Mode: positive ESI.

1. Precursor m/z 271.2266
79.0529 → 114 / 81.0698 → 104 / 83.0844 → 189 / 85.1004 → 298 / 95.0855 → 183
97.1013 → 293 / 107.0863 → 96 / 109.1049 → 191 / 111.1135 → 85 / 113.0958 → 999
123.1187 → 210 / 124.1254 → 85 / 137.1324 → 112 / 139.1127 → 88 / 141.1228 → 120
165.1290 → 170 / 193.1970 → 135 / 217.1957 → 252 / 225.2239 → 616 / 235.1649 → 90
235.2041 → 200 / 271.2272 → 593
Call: Composition C16H31O3+; not identified further. Estimated probability 0.98. RT = 322 s.
Candidates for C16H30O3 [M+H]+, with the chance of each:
10-keto palmitic acid, CCCCCCC(=O)CCCCCCCCC(=O)O, p=5%
13-oxohexadecanoic acid, CCCC(=O)CCCCCCCCCCCC(=O)O, p=3%
something else, p=92%

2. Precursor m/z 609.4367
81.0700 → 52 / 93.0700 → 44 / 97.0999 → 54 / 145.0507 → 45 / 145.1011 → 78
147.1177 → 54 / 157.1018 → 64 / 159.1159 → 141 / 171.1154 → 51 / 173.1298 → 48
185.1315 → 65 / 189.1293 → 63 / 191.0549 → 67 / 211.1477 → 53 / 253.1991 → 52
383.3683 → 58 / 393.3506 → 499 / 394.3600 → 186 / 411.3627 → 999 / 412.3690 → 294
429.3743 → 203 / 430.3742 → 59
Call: Ion C35H61O8+, likely [M+H]+ of C35H60O8; structure open. Class: Steroids and steroid derivatives. Estimated probability 0.91. RT = 418 s

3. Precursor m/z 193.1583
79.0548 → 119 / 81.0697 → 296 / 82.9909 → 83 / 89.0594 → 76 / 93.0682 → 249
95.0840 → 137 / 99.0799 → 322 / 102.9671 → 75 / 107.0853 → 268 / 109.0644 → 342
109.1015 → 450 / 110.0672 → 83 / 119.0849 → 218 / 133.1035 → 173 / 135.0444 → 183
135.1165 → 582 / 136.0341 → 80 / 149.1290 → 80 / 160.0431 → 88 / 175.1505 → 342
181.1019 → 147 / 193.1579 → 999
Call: Composition C13H21O+; not identified further. Estimated probability 1.00. RT = 307 s.
Candidates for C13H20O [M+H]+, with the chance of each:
beta-ionone, CC(=O)C=CC1=C(C)CCCC1(C)C, p=25%
1-(2,6,6-trimethylcyclohex-3-en-1-yl)but-2-en-1-one, CC=CC(=O)C1C(C)C=CCC1(C)C, p=11%
pseudoionone, CC(=O)C=CC=C(C)CCC=C(C)C, p=11%
something else, p=53%

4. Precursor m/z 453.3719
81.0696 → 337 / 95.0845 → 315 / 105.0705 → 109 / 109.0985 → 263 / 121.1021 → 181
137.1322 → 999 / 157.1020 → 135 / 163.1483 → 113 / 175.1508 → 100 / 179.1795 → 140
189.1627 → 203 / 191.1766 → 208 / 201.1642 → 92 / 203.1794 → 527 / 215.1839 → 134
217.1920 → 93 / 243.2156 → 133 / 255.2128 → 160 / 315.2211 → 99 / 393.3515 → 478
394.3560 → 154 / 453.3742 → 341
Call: Composition C31H49O2+; not identified further. Estimated probability 1.00. RT = 531 s

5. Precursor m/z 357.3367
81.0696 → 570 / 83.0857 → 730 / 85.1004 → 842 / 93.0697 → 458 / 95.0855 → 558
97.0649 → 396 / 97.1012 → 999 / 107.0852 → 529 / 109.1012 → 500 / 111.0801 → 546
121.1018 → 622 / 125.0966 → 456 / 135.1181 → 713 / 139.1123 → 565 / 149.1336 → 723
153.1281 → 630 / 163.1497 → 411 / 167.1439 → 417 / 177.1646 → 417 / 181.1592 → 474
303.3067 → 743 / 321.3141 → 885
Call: Ion C22H45O3+, likely [M+H]+ of C22H44O3; structure open. Estimated probability 0.98. RT = 434 s.
Candidates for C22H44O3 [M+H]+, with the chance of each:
22-hydroxydocosanoate, O=C(O)CCCCCCCCCCCCCCCCCCCCCO, p=31%
9-hydroxydocosanoic acid, CCCCCCCCCCCCCC(O)CCCCCCCC(=O)O, p=3%
something else, p=66%

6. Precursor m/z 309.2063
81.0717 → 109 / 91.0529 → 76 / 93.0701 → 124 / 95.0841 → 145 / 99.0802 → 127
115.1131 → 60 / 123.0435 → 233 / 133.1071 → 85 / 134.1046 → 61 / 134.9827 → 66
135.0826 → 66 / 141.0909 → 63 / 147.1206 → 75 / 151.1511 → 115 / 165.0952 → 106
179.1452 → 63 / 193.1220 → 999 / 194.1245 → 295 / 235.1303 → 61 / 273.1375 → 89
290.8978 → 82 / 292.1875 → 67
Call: Composition C18H29O4+; not identified further. Estimated probability 0.95. RT = 308 s

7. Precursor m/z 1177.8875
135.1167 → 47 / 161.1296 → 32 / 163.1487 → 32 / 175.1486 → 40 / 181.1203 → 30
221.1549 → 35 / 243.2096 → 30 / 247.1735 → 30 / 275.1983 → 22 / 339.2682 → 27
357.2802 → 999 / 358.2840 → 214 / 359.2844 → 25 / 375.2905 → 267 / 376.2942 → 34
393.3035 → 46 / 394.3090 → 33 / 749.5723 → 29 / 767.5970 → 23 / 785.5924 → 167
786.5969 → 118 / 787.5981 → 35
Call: Unassigned. RT = 279 s

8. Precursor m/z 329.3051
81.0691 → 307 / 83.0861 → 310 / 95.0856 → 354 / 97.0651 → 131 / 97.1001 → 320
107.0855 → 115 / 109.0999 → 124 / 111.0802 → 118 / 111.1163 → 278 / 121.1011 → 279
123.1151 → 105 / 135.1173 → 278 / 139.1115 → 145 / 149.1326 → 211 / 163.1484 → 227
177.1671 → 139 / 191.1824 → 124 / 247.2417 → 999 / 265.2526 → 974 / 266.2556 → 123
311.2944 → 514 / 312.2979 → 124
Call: Ion C20H41O3+, likely [M+H]+ of C20H40O3; structure open. Estimated probability 0.97. RT = 439 s.
Candidates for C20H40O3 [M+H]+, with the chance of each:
ethyl 12-hydroxyoctadecanoate, CCCCCCC(O)CCCCCCCCCCC(=O)OCC, p=9%
ethyl 10-hydroxyoctadecanoate, CCCCCCCCC(O)CCCCCCCCC(=O)OCC, p=7%
ethyl 9-hydroxyoctadecanoate, CCCCCCCCCC(O)CCCCCCCC(=O)OCC, p=6%
something else, p=78%

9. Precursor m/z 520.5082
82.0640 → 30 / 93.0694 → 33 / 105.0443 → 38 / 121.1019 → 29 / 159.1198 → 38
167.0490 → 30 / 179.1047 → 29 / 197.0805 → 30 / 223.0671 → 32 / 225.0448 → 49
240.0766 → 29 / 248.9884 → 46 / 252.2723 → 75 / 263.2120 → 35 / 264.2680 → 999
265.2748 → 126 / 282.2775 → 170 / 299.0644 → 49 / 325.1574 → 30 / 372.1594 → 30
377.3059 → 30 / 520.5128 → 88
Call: Composition C34H66NO2+; not identified further. Class: Sphingolipids. Estimated probability 1.00. RT = 594 s

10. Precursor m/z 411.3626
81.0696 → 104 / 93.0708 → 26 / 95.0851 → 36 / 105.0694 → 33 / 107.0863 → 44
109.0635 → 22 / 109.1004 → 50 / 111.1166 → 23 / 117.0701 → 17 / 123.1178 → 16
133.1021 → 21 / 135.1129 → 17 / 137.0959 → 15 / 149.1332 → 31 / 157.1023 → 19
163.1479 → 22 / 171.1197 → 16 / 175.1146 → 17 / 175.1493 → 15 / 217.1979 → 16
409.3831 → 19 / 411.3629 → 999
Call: Composition C29H47O+; not identified further. Estimated probability 0.92. RT = 577 s

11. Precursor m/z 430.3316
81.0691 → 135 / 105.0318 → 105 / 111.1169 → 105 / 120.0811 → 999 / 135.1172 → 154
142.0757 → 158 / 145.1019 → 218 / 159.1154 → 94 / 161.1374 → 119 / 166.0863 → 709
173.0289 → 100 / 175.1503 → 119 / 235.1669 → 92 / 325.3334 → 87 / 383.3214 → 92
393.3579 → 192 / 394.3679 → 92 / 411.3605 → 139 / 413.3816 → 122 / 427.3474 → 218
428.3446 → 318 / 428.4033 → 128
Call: Composition C27H44NO3+; not identified further. Estimated probability 0.99. RT = 439 s

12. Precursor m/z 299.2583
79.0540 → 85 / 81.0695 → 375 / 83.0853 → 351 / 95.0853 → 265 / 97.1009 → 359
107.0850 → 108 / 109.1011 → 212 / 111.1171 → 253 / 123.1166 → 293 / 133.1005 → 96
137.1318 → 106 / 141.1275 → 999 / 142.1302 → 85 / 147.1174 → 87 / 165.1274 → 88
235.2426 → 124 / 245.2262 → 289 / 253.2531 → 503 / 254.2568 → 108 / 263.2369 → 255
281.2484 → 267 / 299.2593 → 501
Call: Level 3: related to FA 18:2, with +H2O (+18.0106 Da). 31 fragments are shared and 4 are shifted. Ion formula C18H35O3+. The formula is firmer than the structure. RT = 366 s

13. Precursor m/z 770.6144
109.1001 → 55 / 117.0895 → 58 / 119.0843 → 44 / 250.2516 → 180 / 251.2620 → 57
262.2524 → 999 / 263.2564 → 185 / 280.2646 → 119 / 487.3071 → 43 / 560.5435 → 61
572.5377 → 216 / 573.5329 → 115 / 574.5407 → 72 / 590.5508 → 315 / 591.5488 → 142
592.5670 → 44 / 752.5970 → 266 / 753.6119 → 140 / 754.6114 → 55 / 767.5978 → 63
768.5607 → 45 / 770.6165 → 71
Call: Ion C44H84NO9+, likely [M+H]+ of C44H83NO9; structure open. Estimated probability 0.95. RT = 568 s

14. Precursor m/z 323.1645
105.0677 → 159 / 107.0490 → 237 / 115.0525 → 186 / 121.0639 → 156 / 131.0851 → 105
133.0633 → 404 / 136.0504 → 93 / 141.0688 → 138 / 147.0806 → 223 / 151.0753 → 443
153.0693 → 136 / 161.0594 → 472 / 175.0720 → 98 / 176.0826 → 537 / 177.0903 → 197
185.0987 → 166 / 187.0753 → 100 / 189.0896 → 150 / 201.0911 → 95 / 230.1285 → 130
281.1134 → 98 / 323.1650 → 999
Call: Composition C21H23O3+; not identified further. Estimated probability 0.94. RT = 276 s

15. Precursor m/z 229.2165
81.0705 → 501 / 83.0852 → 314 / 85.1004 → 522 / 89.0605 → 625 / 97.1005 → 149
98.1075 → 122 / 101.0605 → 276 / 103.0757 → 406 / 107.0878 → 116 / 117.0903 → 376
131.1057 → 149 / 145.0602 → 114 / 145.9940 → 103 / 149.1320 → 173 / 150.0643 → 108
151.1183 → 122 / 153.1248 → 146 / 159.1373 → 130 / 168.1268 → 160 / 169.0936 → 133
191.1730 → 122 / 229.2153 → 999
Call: Composition C14H29O2+; not identified further. Class: Fatty Acyls. Estimated probability 0.98. RT = 390 s.
Candidates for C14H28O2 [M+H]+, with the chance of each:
Ethyl dodecanoate, CCCCCCCCCCCC(=O)OCC, p=19%
Myristic acid, CCCCCCCCCCCCCC(=O)O, p=5%
Methyl tridecanoate, CCCCCCCCCCCCC(=O)OC, p=4%
something else, p=72%

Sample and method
Organism: Homo sapiens
Instrument: maXis
Extract: ethanol extraction
Recent antibiotic use: <1 month
Material: stool
Dataset: CMI - UVA Fecal Metabolomics 10.11.2018
